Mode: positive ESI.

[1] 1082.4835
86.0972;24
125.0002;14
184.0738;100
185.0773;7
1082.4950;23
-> Unassigned. Retention time: 12.1 min.

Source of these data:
Mass spectrometer: Q-Exactive
Preparation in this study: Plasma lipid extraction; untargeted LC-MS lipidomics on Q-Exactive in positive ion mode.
Run type: pooled QC
Title: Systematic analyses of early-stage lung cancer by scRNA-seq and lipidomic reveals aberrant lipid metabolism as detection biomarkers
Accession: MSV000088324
